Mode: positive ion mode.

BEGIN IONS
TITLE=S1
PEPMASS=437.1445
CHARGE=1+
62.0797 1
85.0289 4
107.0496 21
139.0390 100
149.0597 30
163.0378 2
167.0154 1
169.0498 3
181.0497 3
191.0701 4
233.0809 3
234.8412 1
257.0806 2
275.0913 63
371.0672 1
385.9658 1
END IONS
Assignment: Composition C21H25O10+; not identified further. Likely class: Flavonoids. Estimated probability 1.00. Retention time: 3.8 min.

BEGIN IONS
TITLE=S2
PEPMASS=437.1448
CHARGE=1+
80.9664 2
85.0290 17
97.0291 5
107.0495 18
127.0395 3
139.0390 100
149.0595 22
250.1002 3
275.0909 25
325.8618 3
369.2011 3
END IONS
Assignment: [M+H]+ of C21H24O10: OCC1OC(Oc2cc(O)c3c(c2)OC(c2ccc(O)cc2)C(O)C3)C(O)C(O)C1O, or an isomer much like it. Likely class: Flavonoids. Estimated probability 0.91. Retention time: 3.5 min.
Possible structures for C21H24O10 [M+H]+ (probability): OCC1OC(Oc2cc(O)c3c(c2)OC(c2ccc(O)cc2)C(O)C3)C(O)C(O)C1O 0.38; epiafzelechin 3-o-beta-d-allopyranoside, OCC1OC(OC2Cc3c(O)cc(O)cc3OC2c2ccc(O)cc2)C(O)C(O)C1O 0.07; OCC1OC(Oc2cc(O)cc3c2CC(O)C(c2ccc(O)cc2)O3)C(O)C(O)C1O 0.04; OCC1OC(Oc2ccc(C3Oc4cc(O)cc(O)c4CC3O)cc2)C(O)C(O)C1O 0.04; none of these 0.47

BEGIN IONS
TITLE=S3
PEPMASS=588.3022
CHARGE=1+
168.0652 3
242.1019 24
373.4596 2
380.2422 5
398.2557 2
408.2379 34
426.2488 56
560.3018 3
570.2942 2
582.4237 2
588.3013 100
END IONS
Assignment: Tentative composition C28H46NO12+. Estimated probability 0.66. Retention time: 3.7 min.

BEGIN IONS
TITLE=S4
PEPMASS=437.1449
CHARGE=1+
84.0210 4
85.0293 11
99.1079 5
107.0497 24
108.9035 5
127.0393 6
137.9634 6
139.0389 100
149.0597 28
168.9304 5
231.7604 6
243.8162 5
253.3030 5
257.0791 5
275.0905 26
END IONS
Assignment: [M+H]+ of C21H24O10: OCC1OC(Oc2cc(O)c3c(c2)OC(c2ccc(O)cc2)C(O)C3)C(O)C(O)C1O, or an isomer much like it. Likely class: Flavonoids. Estimated probability 0.90. Retention time: 3.5 min.
Possible structures for C21H24O10 [M+H]+ (probability): OCC1OC(Oc2cc(O)c3c(c2)OC(c2ccc(O)cc2)C(O)C3)C(O)C(O)C1O 0.37; epiafzelechin 3-o-beta-d-allopyranoside, OCC1OC(OC2Cc3c(O)cc(O)cc3OC2c2ccc(O)cc2)C(O)C(O)C1O 0.07; OCC1OC(Oc2cc(O)cc3c2CC(O)C(c2ccc(O)cc2)O3)C(O)C(O)C1O 0.04; OCC1OC(Oc2ccc(C3Oc4cc(O)cc(O)c4CC3O)cc2)C(O)C(O)C1O 0.04; none of these 0.48

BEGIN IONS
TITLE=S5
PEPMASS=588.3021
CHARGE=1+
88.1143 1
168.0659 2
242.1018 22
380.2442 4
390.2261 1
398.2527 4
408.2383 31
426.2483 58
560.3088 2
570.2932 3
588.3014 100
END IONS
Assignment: Tentative composition C28H46NO12+. Estimated probability 0.66. Retention time: 3.7 min.

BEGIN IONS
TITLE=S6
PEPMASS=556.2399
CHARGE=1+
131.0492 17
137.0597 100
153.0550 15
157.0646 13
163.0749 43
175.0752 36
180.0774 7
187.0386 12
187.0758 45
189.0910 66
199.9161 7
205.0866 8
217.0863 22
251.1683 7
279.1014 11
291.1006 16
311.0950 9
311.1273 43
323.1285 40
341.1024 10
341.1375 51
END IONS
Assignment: C26H34O12, [M+NH4]+, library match (level 2). SMILES COc1cc(C(O)C2COC(c3ccc(OC4OC(CO)C(O)C(O)C4O)c(OC)c3)C2CO)ccc1O Regioisomers cannot be ruled out by MS2. Compound class: Lignans, neolignans and related compounds > Lignan glycosides. Retention time: 3.6 min.

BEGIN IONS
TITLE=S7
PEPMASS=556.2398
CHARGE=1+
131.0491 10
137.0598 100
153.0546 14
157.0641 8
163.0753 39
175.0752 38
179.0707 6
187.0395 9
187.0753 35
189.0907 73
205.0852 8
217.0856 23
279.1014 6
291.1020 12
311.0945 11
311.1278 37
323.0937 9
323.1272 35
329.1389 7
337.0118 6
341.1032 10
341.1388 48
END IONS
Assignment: [M+NH4]+ of C26H34O12; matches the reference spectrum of COc1cc(C(O)C2COC(c3ccc(OC4OC(CO)C(O)C(O)C4O)c(OC)c3)C2CO)ccc1O. Isomers are not excluded. Class: Lignans, neolignans and related compounds / Lignan glycosides. Retention time: 3.6 min.

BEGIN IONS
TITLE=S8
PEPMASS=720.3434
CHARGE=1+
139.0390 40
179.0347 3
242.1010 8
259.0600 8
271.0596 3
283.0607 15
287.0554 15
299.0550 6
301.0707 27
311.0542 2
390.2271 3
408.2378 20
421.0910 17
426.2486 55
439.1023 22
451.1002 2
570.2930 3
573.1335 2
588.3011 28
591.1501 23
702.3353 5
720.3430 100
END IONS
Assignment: Formula only (level 4): C33H44F3N9O6, [M+H]+. Retention time: 3.6 min.

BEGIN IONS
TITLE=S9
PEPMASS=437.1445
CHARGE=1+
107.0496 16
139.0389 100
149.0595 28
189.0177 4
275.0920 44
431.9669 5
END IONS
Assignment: Composition C21H25O10+; not identified further. Likely class: Flavonoids. Estimated probability 1.00. Retention time: 3.5 min.

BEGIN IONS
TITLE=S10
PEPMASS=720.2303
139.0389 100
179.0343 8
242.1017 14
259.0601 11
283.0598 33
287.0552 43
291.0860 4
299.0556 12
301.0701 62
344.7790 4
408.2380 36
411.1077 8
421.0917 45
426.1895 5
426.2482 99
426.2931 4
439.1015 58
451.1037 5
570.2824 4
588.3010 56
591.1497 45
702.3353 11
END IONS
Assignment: Unassigned. Retention time: 3.5 min.

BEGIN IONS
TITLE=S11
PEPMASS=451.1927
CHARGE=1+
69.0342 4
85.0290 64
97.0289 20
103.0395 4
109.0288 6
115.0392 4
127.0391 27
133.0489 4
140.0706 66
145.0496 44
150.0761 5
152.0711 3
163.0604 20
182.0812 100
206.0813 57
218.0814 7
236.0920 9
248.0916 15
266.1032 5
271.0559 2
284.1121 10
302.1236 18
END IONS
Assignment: C18H31N2O11+; most likely C18H27NO11 as [M+NH4]+. No structure assigned. Estimated probability 0.96. Retention time: 3.8 min.

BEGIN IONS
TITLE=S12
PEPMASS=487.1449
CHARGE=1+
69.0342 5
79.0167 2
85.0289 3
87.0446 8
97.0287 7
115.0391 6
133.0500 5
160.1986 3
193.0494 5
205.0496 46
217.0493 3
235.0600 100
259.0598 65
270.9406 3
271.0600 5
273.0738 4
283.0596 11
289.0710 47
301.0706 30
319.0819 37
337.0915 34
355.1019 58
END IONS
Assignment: C21H27O13+; most likely C21H26O13 as [M+H]+. No structure assigned. Likely class: Organooxygen compounds. Estimated probability 0.99. Retention time: 3.7 min.
Possible structures for C21H26O13 [M+H]+ (probability): Cc1cc(=O)c2c(O)c(C3OC(COC4OCC(O)(CO)C4O)C(O)C(O)C3O)c(O)cc2o1 (in silico) 0.12; none of these 0.88

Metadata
Species: Microsorum musifolium
Mass spectrometer: Orbitrap Fusion
Sample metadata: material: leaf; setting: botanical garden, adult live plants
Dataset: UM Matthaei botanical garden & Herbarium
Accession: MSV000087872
